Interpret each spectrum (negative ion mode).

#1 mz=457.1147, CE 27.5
{"peak_list": [[93.035,22,"C6H5O-"],[111.046,5,"C6H7O2-"],[121.030,23,"C7H5O2-"],[137.025,5,"C7H5O3-"],[173.046,100,"C7H9O5-"],[295.083,32,"C14H15O7-"]]}
Interpretation: Ion C23H21O10-, likely [M-H]- of C23H22O10; structure open. Likely class: Organooxygen compounds. (p = 0.99).
Ranked candidates for C23H22O10 [M-H]-: O=C(C=Cc1ccc(O)c(O)c1)OC1CC(O)(C(=O)O)CC(O)C1OC(=O)c1ccccc1 0.43 | O=C(C=Cc1ccc(O)c(O)c1)OC1C(O)CC(O)(C(=O)O)CC1OC(=O)c1ccccc1 (in silico) 0.03 | other 0.54

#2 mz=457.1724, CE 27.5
{"peak_list": [[59.014,100,"C2H3O2-"],[71.014,51,"C3H3O2-"],[73.029,16,"C3H5O2-"],[89.024,57,"C3H5O3-"],[108.022,18,"C6H4O2-•"],[121.030,37,"C7H5O2-"],[125.024,29,"C6H5O3-"],[148.053,78,"C9H8O2-•"],[163.077,28,"C10H11O2-"],[233.067,20,"C9H13O7-"]]}
Interpretation: Ion C21H29O11-, likely [M-H]- of C21H30O11; structure open. Likely class: Organooxygen compounds. (p = 0.97).
Ranked candidates for C21H30O11 [M-H]-: 2-Methoxy-4-allylphenyl 6-O-apio-furanosyl-glucopyranoside, C=CCc1ccc(OC2OC(COC3OCC(O)(CO)C3O)C(O)C(O)C2O)c(OC)c1 0.46 | Gein, C=CCc1ccc(OC2OC(COC3OCC(O)C(O)C3O)C(O)C(O)C2O)c(OC)c1 0.05 | other 0.49

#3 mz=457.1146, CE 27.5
{"peak_list": [[93.035,22,"C6H5O-"],[111.045,5,"C6H7O2-"],[121.030,24,"C7H5O2-"],[137.025,5,"C7H5O3-"],[173.046,100,"C7H9O5-"],[295.083,28,"C14H15O7-"]]}
Interpretation: Ion C23H21O10-, likely [M-H]- of C23H22O10; structure open. Likely class: Organooxygen compounds. (p = 0.99).
Ranked candidates for C23H22O10 [M-H]-: O=C(C=Cc1ccc(O)c(O)c1)OC1CC(O)(C(=O)O)CC(O)C1OC(=O)c1ccccc1 0.43 | O=C(C=Cc1ccc(O)c(O)c1)OC1C(O)CC(O)(C(=O)O)CC1OC(=O)c1ccccc1 (in silico) 0.03 | other 0.54

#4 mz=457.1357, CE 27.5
{"peak_list": [[59.014,16,"C2H3O2-"],[93.035,69,"C6H5O-"],[121.030,34,"C7H5O2-"],[133.030,20,"C8H5O2-"],[135.045,41,"C8H7O2-"],[161.025,71,"C9H5O3-"],[173.046,23,"C7H9O5-"],[191.057,17,"C7H11O6-"],[383.099,32,"C17H19O10- (loss of C3H6O2)"],[457.136,100,"C20H25O12- precursor"]]}
Interpretation: The ion is C20H25O12-. (p = 0.94).

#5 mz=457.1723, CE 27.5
{"peak_list": [[59.014,94,"C2H3O2-"],[71.014,70,"C3H3O2-"],[89.024,85,"C3H5O3-"],[97.030,16,"C5H5O2-"],[99.009,14,"C4H3O3-"],[125.025,38,"C6H5O3-"],[148.053,100,"C9H8O2-•"],[163.076,21,"C10H11O2-"],[233.067,29,"C9H13O7-"],[293.089,24,"C11H17O9-"]]}
Interpretation: The ion is C21H29O11-. Likely class: Organooxygen compounds. (p = 1.00).

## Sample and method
Organism listed for the study: Prunus persica
Mass spectrometer: Q Exactive
Project: Reference metabolome of Prunus persica, several tissues, redundant spectra removed
